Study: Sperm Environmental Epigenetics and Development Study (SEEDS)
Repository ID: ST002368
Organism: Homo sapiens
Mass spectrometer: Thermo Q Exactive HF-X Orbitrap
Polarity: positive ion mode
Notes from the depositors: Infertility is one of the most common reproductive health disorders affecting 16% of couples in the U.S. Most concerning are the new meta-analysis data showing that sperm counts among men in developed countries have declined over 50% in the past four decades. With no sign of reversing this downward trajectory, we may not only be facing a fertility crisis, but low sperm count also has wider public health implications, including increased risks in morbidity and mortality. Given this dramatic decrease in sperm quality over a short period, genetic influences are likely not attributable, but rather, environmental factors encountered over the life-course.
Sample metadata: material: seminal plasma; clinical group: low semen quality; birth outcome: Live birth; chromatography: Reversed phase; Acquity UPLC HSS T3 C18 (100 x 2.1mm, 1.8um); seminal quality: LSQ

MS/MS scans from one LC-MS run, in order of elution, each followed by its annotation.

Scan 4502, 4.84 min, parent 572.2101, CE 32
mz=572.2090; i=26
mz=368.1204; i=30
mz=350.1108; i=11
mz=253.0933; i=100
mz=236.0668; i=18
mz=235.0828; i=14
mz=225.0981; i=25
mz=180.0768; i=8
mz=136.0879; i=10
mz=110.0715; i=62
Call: C25H30N7O9+; most likely C25H29N7O9 as [M+H]+. No structure assigned. Likely class: Polypeptides.
Chance of each structure for C25H29N7O9 [M+H]+: NC(CC(=O)O)C(=O)NC(Cc1cnc[nH]1)C(=O)NC(CC(=O)O)C(=O)NC(Cc1c[nH]c2ccccc12)C(=O)O (in silico) 0.22; not listed 0.78
Fragment ions: m/z 110.0715 C5H8N3+; m/z 136.0879 C7H10N3+; m/z 180.0768 C8H10N3O2+; m/z 235.0828 C10H11N4O3+; m/z 236.0668 C10H10N3O4+; m/z 253.0933 C10H13N4O4+; m/z 350.1108 C14H16N5O6+; m/z 368.1204 C14H18N5O7+; m/z 572.2090 C25H30N7O9+ (precursor)

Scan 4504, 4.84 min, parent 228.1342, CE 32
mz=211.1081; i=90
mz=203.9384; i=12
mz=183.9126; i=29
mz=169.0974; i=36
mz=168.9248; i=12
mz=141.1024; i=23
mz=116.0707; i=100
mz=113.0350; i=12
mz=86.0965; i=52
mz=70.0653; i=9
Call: Composition C10H18N3O3+; not identified further.
Chance of each structure for C10H17N3O3 [M+H]+: CC(C)CC1NC(=O)C(CC(N)=O)NC1=O 0.16; Cordycedipeptide A, CCC(C)C1NC(=O)C(CC(N)=O)NC1=O 0.08; not listed 0.76
Fragment ions: m/z 70.0653 C4H8N+; m/z 86.0965 C5H12N+; m/z 113.0350 C4H5N2O2+; m/z 116.0707 C5H10NO2+; m/z 141.1024 C7H13N2O+ (loss of C3H5NO2); m/z 169.0974 C8H13N2O2+ (loss of C2H5NO); m/z 211.1081 C10H15N2O3+ (loss of NH3)

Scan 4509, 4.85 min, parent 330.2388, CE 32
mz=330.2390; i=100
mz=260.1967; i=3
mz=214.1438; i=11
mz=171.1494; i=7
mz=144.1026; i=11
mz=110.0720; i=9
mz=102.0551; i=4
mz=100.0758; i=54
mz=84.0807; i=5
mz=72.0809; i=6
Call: C16H32N3O4+; most likely C16H31N3O4 as [M+H]+. No structure assigned.
Chance of each structure for C16H31N3O4 [M+H]+: CC(=O)NCCCNCCCCNC(=O)CCCCCC(=O)O (in silico) 0.11; not listed 0.89
Fragment ions: m/z 72.0809 C4H10N+; m/z 84.0807 C5H10N+; m/z 100.0758 C5H10NO+; m/z 102.0551 C4H8NO2+; m/z 110.0720 C5H8N3+; m/z 144.1026 C7H14NO2+; m/z 171.1494 C9H19N2O+; m/z 214.1438 C11H20NO3+; m/z 260.1967 C12H26N3O3+ (loss of C4H6O); m/z 330.2390 C16H32N3O4+ (precursor)

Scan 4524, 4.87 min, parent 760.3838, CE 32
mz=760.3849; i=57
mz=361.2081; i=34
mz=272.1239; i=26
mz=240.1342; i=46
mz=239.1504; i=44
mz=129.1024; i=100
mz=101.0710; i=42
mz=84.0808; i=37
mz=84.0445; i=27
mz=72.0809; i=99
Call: C31H54N9O13+; most likely C31H53N9O13 as [M+H]+. No structure assigned. Likely class: Carboxylic acids and derivatives.
Chance of each structure for C31H53N9O13 [M+H]+: CC(C)C(NC(=O)C(CC(=O)O)NC(=O)C(CCCCN)NC(=O)C(CCC(N)=O)NC(=O)C(NC(=O)CNC(=O)C(N)CC(=O)O)C(C)C)C(=O)O (in silico) 0.11; not listed 0.89
Fragment ions: m/z 72.0809 C4H10N+; m/z 84.0445 C4H6NO+; m/z 84.0808 C5H10N+; m/z 101.0710 C4H9N2O+; m/z 129.1024 C6H13N2O+; m/z 239.1504 C11H19N4O2+; m/z 240.1342 C11H18N3O3+; m/z 272.1239 C11H18N3O5+; m/z 361.2081 C15H29N4O6+; m/z 760.3849 C31H54N9O13+ (precursor)

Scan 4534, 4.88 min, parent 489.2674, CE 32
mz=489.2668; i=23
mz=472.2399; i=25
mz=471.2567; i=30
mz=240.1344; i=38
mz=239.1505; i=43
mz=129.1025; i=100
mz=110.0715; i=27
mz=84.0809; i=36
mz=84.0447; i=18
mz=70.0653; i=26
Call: C20H37N6O8+; most likely C20H36N6O8 as [M+H]+. No structure assigned. Likely class: Carboxylic acids and derivatives.
Chance of each structure for C20H36N6O8 [M+H]+: CC(C)C(NC(=O)C(CC(=O)O)NC(=O)C(CCCCN)NC(=O)C(N)CCC(N)=O)C(=O)O (in silico) 0.18; not listed 0.82
Fragment ions: m/z 70.0653 C4H8N+; m/z 84.0447 C4H6NO+; m/z 84.0809 C5H10N+; m/z 110.0715 C5H8N3+; m/z 129.1025 C6H13N2O+; m/z 239.1505 C11H19N4O2+; m/z 240.1344 C11H18N3O3+; m/z 471.2567 C20H35N6O7+ (loss of H2O); m/z 472.2399 C20H34N5O8+ (loss of NH3); m/z 489.2668 C20H37N6O8+ (precursor)

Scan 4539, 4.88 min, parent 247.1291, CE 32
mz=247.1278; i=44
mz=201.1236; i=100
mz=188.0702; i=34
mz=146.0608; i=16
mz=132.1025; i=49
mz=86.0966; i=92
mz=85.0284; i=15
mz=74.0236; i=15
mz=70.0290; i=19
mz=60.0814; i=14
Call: C10H19N2O5+; most likely C10H18N2O5 as [M+H]+. No structure assigned.
Chance of each structure for C10H18N2O5 [M+H]+: beta-Aspartylleucine, CC(C)CC(NC(=O)CC(N)C(=O)O)C(=O)O 0.43; Asp-Ile, CCC(C)C(NC(=O)C(N)CC(=O)O)C(=O)O 0.03; not listed 0.54
Fragment ions: m/z 60.0814 C3H10N+; m/z 70.0290 C3H4NO+; m/z 74.0236 C2H4NO2+; m/z 85.0284 C4H5O2+; m/z 86.0966 C5H12N+; m/z 132.1025 C6H14NO2+; m/z 146.0608 C9H8NO+; m/z 201.1236 C9H17N2O3+ (loss of CH2O2); m/z 247.1278 C10H19N2O5+ (precursor)

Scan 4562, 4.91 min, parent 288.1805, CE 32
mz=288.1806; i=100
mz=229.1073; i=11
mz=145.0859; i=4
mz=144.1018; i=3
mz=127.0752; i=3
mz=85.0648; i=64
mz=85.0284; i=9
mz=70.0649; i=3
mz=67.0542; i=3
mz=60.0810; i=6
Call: Composition C14H26NO5+; not identified further.
Fragment ions: m/z 60.0810 C3H10N+; m/z 67.0542 C5H7+; m/z 70.0649 C4H8N+; m/z 85.0284 C4H5O2+; m/z 85.0648 C5H9O+; m/z 127.0752 C7H11O2+; m/z 144.1018 C7H14NO2+; m/z 145.0859 C7H13O3+; m/z 229.1073 C11H17O5+ (loss of C3H9N); m/z 288.1806 C14H26NO5+ (precursor)

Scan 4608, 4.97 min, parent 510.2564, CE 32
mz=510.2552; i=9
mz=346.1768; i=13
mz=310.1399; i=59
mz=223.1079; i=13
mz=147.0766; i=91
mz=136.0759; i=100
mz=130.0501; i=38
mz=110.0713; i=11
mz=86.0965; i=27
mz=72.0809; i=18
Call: C23H36N5O8+; most likely C23H35N5O8 as [M+H]+. No structure assigned. Likely class: Polypeptides.
Chance of each structure for C23H35N5O8 [M+H]+: CCC(C)C(N)C(=O)NC(CO)C(=O)NC(Cc1ccc(O)cc1)C(=O)NC(CCC(N)=O)C(=O)O (in silico) 0.13; not listed 0.87
Fragment ions: m/z 72.0809 C4H10N+; m/z 86.0965 C5H12N+; m/z 110.0713 C5H8N3+; m/z 130.0501 C5H8NO3+; m/z 136.0759 C8H10NO+; m/z 147.0766 C5H11N2O3+; m/z 223.1079 C11H15N2O3+; m/z 310.1399 C14H20N3O5+; m/z 346.1768 C18H24N3O4+; m/z 510.2552 C23H36N5O8+ (precursor)

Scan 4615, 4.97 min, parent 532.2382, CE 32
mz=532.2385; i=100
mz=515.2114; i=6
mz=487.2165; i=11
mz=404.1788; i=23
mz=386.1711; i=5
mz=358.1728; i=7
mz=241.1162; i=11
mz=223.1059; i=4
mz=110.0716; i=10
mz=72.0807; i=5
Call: C23H35N5NaO8+; most likely C23H35N5O8 as [M+Na]+. No structure assigned. Likely class: Polypeptides.
Fragment ions: m/z 72.0807 C4H10N+; m/z 110.0716 C5H8N3+; m/z 223.1059 C9H16N2NaO3+; m/z 241.1162 C9H18N2NaO4+; m/z 358.1728 C14H24N5O6+; m/z 386.1711 C20H24N3O5+; m/z 487.2165 C22H32N4NaO7+ (loss of CH3NO); m/z 515.2114 C23H32N4NaO8+ (loss of NH3); m/z 532.2385 C23H35N5NaO8+ (precursor)

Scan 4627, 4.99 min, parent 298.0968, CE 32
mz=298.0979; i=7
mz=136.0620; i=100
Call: [M+H]+, C11H15N5O3S, CSCC1OC(n2cnc3c(N)ncnc32)C(O)C1O, 5'-methylthioadenosine [level 2].
Fragment ions: m/z 136.0620 C5H6N5+ protonated adenine; m/z 298.0979 C11H16N5O3S+ (precursor)

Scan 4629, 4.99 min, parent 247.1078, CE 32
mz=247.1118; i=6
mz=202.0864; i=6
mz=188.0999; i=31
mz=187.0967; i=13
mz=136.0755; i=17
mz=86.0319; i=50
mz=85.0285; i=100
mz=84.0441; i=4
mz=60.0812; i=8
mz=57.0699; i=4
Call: Composition C13H15N2O3+; not identified further. Likely class: Carboxylic acids and derivatives.
Chance of each structure: Phenylacetylglutamine, NC(=O)CCC(NC(=O)Cc1ccccc1)C(=O)O as [M+H-H2O]+ 0.30; Antineoplaston A10, O=C1CCC(NC(=O)Cc2ccccc2)C(=O)N1 as [M+H]+ 0.30; O=C1CCC(NC(=O)C2=CC=CCC=C2)C(=O)N1 as [M+H]+ 0.04; not listed 0.36
Fragment ions: m/z 57.0699 C4H9+; m/z 60.0812 C3H10N+; m/z 84.0441 C4H6NO+; m/z 85.0285 C4H5O2+; m/z 136.0755 C8H10NO+; m/z 202.0864 C12H12NO2+ (loss of CH3NO)

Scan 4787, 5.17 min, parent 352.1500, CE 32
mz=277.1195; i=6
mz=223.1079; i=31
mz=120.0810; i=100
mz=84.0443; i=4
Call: C16H22N3O6+; most likely C16H21N3O6 as [M+H]+. No structure assigned. Likely class: Carboxylic acids and derivatives.
Chance of each structure for C16H21N3O6 [M+H]+: NC(CCC(=O)NC(Cc1ccccc1)C(=O)NCC(=O)O)C(=O)O (in silico) 0.20; Glu-Phe-Gly, NC(CCC(=O)O)C(=O)NC(Cc1ccccc1)C(=O)NCC(=O)O 0.04; Gly-Phe-Glu, NCC(=O)NC(Cc1ccccc1)C(=O)NC(CCC(=O)O)C(=O)O 0.03; not listed 0.73
Fragment ions: m/z 84.0443 C4H6NO+; m/z 120.0810 C8H10N+; m/z 223.1079 C11H15N2O3+; m/z 277.1195 C14H17N2O4+ (loss of C2H5NO2)

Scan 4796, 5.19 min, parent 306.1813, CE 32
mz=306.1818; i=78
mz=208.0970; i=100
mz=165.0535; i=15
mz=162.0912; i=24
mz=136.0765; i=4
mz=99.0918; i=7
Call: Ion formula probably C16H24N3O3+. This ion alone may not settle the call.
Fragment ions: m/z 99.0918 C5H11N2+; m/z 136.0765 C8H10NO+; m/z 162.0912 C10H12NO+; m/z 165.0535 C7H7N3O2+•; m/z 208.0970 C11H14NO3+ (loss of C5H10N2); m/z 306.1818 C16H24N3O3+ (precursor)

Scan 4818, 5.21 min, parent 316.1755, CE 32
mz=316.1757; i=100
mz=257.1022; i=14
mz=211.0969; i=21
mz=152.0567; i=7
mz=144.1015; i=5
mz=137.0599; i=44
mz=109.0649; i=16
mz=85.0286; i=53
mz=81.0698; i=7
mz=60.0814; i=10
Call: Fragments are those of a acylcarnitine. Mass fits CAR 8:2;O2, C15H25NO6, as [M+H]+.
Fragment ions: m/z 60.0814 C3H10N+; m/z 81.0698 C6H9+; m/z 85.0286 C4H5O2+; m/z 109.0649 C7H9O+; m/z 137.0599 C8H9O2+; m/z 144.1015 C7H14NO2+; m/z 211.0969 C11H15O4+; m/z 257.1022 C12H17O6+ (loss of C3H9N); m/z 316.1757 C15H26NO6+ (precursor)

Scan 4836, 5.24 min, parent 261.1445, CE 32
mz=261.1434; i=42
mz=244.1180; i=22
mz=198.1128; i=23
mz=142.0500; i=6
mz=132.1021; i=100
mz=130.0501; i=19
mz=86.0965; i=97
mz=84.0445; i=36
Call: C11H20N2O5, seen as [M+H]+. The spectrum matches gamma-Glutamylleucine, CC(C)CC(NC(=O)CCC(N)C(=O)O)C(=O)O (MSI level 2). Stereochemistry is not determined. (Carboxylic acids and derivatives).
Fragment ions: m/z 84.0445 C4H6NO+; m/z 86.0965 C5H12N+; m/z 130.0501 C5H8NO3+; m/z 132.1021 C6H14NO2+; m/z 142.0500 C6H8NO3+; m/z 198.1128 C10H16NO3+ (loss of CH5NO2); m/z 244.1180 C11H18NO5+ (loss of NH3); m/z 261.1434 C11H21N2O5+ (precursor)

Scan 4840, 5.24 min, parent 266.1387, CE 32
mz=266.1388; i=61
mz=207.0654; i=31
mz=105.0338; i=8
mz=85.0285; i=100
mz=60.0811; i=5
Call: C14H20NO4, seen as [M]+. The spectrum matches Benzoyl-carnitine, C[N+](C)(C)CC(CC(=O)O)OC(=O)c1ccccc1 (MSI level 2).
Fragment ions: m/z 60.0811 C3H10N+ protonated trimethylamine; m/z 85.0285 C4H5O2+ acylcarnitine marker; m/z 105.0338 C7H5O+ benzoyl; m/z 207.0654 C11H11O4+ (*CC(CC(=O)O)OC(=O)c1ccccc1); m/z 266.1388 C14H20NO4+ (precursor)

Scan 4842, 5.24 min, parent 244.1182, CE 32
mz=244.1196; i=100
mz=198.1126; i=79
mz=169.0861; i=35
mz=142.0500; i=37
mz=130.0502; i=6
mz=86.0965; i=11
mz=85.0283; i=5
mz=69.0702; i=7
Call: Composition C11H18NO5+; not identified further. Likely class: Carboxylic acids and derivatives.
Fragment ions: m/z 69.0702 C5H9+; m/z 85.0283 C4H5O2+; m/z 86.0965 C5H12N+; m/z 130.0502 C5H8NO3+; m/z 142.0500 C6H8NO3+; m/z 169.0861 C9H13O3+ (loss of C2H5NO2); m/z 198.1126 C10H16NO3+ (loss of CH2O2); m/z 244.1196 C11H18NO5+ (precursor)

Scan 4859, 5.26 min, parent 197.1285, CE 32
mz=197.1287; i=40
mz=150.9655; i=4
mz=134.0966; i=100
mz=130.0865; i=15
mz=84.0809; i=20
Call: Composition C10H17N2O2+; not identified further. Likely class: Carboxylic acids and derivatives.
Fragment ions: m/z 84.0809 C5H10N+; m/z 130.0865 C6H12NO2+ (loss of C4H5N); m/z 134.0966 C9H12N+ (loss of CH5NO2); m/z 197.1287 C10H17N2O2+ (precursor)

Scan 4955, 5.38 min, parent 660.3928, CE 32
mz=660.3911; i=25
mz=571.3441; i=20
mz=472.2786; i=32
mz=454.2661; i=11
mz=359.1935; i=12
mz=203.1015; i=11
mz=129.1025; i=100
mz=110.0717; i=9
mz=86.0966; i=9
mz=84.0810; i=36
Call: C29H54N7O10+; most likely C29H53N7O10 as [M+H]+. No structure assigned. Likely class: Carboxylic acids and derivatives.
Fragment ions: m/z 84.0810 C5H10N+; m/z 86.0966 C5H12N+; m/z 110.0717 C5H8N3+; m/z 129.1025 C6H13N2O+; m/z 359.1935 C15H27N4O6+; m/z 571.3441 C26H47N6O8+ (loss of C3H7NO2); m/z 660.3911 C29H54N7O10+ (precursor)

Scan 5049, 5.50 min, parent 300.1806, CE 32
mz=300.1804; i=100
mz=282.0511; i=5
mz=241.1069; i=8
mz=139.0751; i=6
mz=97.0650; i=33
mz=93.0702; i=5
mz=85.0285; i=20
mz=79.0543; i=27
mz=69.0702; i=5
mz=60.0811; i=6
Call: Lipid: CAR 8:2;O (C15H25NO5, [M+H]+).
Fragment ions: m/z 60.0811 C3H10N+; m/z 69.0702 C5H9+; m/z 79.0543 C6H7+; m/z 85.0285 C4H5O2+; m/z 93.0702 C7H9+; m/z 97.0650 C6H9O+; m/z 139.0751 C8H11O2+; m/z 241.1069 C12H17O5+ (loss of C3H9N); m/z 300.1804 C15H26NO5+ (precursor)

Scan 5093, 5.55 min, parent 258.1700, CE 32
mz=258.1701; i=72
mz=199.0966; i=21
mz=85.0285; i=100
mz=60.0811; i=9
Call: Level 3: CAR 6:1 | C13H23NO4 | [M+H]+.
Fragment ions: m/z 60.0811 C3H10N+; m/z 85.0285 C4H5O2+; m/z 199.0966 C10H15O4+ (loss of C3H9N); m/z 258.1701 C13H24NO4+ (precursor)

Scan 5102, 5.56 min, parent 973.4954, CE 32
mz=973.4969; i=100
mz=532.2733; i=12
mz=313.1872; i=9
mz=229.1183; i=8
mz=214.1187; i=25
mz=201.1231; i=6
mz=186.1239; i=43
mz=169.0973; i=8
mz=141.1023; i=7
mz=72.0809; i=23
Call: C40H69N12O16+; most likely C40H68N12O16 as [M+H]+. No structure assigned. Likely class: Polypeptides.
Fragment ions: m/z 72.0809 C4H10N+; m/z 141.1023 C7H13N2O+; m/z 169.0973 C8H13N2O2+; m/z 186.1239 C8H16N3O2+; m/z 201.1231 C9H17N2O3+; m/z 214.1187 C9H16N3O3+; m/z 229.1183 C10H17N2O4+; m/z 313.1872 C14H25N4O4+; m/z 973.4969 C40H69N12O16+ (precursor)

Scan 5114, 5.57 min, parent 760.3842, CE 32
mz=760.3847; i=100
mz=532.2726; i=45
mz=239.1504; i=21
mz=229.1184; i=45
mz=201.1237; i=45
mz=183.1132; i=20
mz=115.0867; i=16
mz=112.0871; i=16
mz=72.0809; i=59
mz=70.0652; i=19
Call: C31H54N9O13+; most likely C31H53N9O13 as [M+H]+. No structure assigned.
Fragment ions: m/z 70.0652 C4H8N+; m/z 72.0809 C4H10N+; m/z 112.0871 C5H10N3+; m/z 115.0867 C5H11N2O+; m/z 183.1132 C9H15N2O2+; m/z 201.1237 C9H17N2O3+; m/z 229.1184 C10H17N2O4+; m/z 239.1504 C11H19N4O2+; m/z 760.3847 C31H54N9O13+ (precursor)

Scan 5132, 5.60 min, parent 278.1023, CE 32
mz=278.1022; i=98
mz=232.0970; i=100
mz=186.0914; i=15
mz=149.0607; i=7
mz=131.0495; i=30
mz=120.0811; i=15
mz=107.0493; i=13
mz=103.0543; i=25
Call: C14H16NO5+; most likely C14H15NO5 as [M+H]+. No structure assigned. Likely class: Carboxylic acids and derivatives.
Chance of each structure: O=C(O)C1CCC(=O)N1C(Cc1ccccc1)C(=O)O as [M+H]+ (in silico) 0.17; 2-[[(1R)-1-carboxy-2-phenylethyl]amino]pentanedioic acid, O=C(O)CCC(NC(Cc1ccccc1)C(=O)O)C(=O)O as [M+H-H2O]+ 0.07; O=C(O)C1CC(=O)N(C(Cc2ccccc2)C(=O)O)C1 as [M+H]+ 0.05; CC(=CC(=O)O)C(=O)NC(Cc1ccccc1)C(=O)O as [M+H]+ 0.04; not listed 0.67
Fragment ions: m/z 103.0543 C8H7+; m/z 107.0493 C7H7O+; m/z 120.0811 C8H10N+; m/z 131.0495 C9H7O+; m/z 149.0607 C9H9O2+; m/z 186.0914 C12H12NO+ (loss of C2H4O4); m/z 232.0970 C13H14NO3+ (loss of CH2O2); m/z 278.1022 C14H16NO5+ (precursor)

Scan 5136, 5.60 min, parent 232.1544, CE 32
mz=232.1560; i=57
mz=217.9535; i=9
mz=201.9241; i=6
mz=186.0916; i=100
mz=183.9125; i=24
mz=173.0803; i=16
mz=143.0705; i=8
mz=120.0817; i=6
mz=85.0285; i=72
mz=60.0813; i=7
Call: CAR 4:0, C11H21NO4, [M+H]+; acylcarnitine by its class-specific fragments.
Fragment ions: m/z 60.0813 C3H10N+; m/z 85.0285 C4H5O2+; m/z 120.0817 C8H10N+; m/z 143.0705 C7H11O3+ (loss of C4H11NO); m/z 173.0803 C8H13O4+ (loss of C3H9N); m/z 232.1560 C11H22NO4+ (precursor)

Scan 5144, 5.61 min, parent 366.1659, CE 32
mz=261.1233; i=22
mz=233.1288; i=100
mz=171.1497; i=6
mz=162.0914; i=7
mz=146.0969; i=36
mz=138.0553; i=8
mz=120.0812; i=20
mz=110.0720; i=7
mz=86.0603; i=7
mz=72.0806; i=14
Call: C17H24N3O6+; most likely C17H23N3O6 as [M+H]+. No structure assigned.
Fragment ions: m/z 72.0806 C4H10N+; m/z 86.0603 C4H8NO+; m/z 110.0720 C5H8N3+; m/z 120.0812 C8H10N+; m/z 138.0553 C7H8NO2+; m/z 146.0969 C10H12N+; m/z 162.0914 C10H12NO+; m/z 171.1497 C9H19N2O+; m/z 233.1288 C13H17N2O2+; m/z 261.1233 C14H17N2O3+

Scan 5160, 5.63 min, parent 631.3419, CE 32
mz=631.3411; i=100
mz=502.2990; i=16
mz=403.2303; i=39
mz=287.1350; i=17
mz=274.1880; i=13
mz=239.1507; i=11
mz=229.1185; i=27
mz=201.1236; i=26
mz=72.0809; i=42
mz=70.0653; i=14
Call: C26H47N8O10+; most likely C26H46N8O10 as [M+H]+. No structure assigned.
Chance of each structure for C26H46N8O10 [M+H]+: CC(C)C(NC(=O)C(N)CCC(=O)O)C(=O)NC(C(=O)NC(CCCNC(=N)N)C(=O)NC(CCC(=O)O)C(=O)O)C(C)C (in silico) 0.11; not listed 0.89
Fragment ions: m/z 70.0653 C4H8N+; m/z 72.0809 C4H10N+; m/z 201.1236 C9H17N2O3+; m/z 229.1185 C10H17N2O4+; m/z 239.1507 C11H19N4O2+; m/z 274.1880 C11H24N5O3+; m/z 287.1350 C11H19N4O5+; m/z 502.2990 C21H40N7O7+; m/z 631.3411 C26H47N8O10+ (precursor)

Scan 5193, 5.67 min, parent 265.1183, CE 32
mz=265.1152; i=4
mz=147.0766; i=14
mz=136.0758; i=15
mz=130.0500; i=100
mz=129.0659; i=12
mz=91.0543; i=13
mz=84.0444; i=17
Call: [M+H]+ of Phenylacetylglutamine (C13H16N2O4); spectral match. N=C(O)CCC(N=C(O)Cc1ccccc1)C(=O)O.
Fragment ions: m/z 84.0444 C4H6NO+; m/z 91.0543 C7H7+ benzyl/tropylium; m/z 129.0659 C5H9N2O2+; m/z 130.0500 C5H8NO3+ (*C(CCC(=N)O)C(=O)O); m/z 136.0758 C8H10NO+ (*N=C(O)Cc1ccccc1); m/z 147.0766 C5H11N2O3+

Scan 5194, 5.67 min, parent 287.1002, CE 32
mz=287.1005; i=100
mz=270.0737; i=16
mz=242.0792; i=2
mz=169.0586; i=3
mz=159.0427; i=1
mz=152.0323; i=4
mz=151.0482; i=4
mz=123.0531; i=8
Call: Level 2: Phenylacetylglutamine | C13H16N2O4 | [M+Na]+ | N=C(O)CCC(N=C(O)Cc1ccccc1)C(=O)O. (Organic acids and derivatives / Carboxylic acids and derivatives).
Fragment ions: m/z 123.0531 C4H8N2NaO+; m/z 151.0482 C5H8N2NaO2+; m/z 152.0323 C5H7NNaO3+; m/z 169.0586 C5H10N2NaO3+; m/z 270.0737 C13H13NNaO4+ (loss of NH3); m/z 287.1005 C13H16N2NaO4+ (precursor)

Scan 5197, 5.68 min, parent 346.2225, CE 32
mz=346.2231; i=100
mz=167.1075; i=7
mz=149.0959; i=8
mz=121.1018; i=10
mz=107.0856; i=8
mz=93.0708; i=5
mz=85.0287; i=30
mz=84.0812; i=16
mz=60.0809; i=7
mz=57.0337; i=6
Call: acylcarnitine; CAR 10:1;O2; C17H31NO6; [M+H]+.
Fragment ions: m/z 57.0337 C3H5O+; m/z 60.0809 C3H10N+; m/z 84.0812 C5H10N+; m/z 85.0287 C4H5O2+; m/z 93.0708 C7H9+; m/z 107.0856 C8H11+; m/z 121.1018 C9H13+; m/z 149.0959 C10H13O+; m/z 167.1075 C10H15O2+; m/z 346.2231 C17H32NO6+ (precursor)
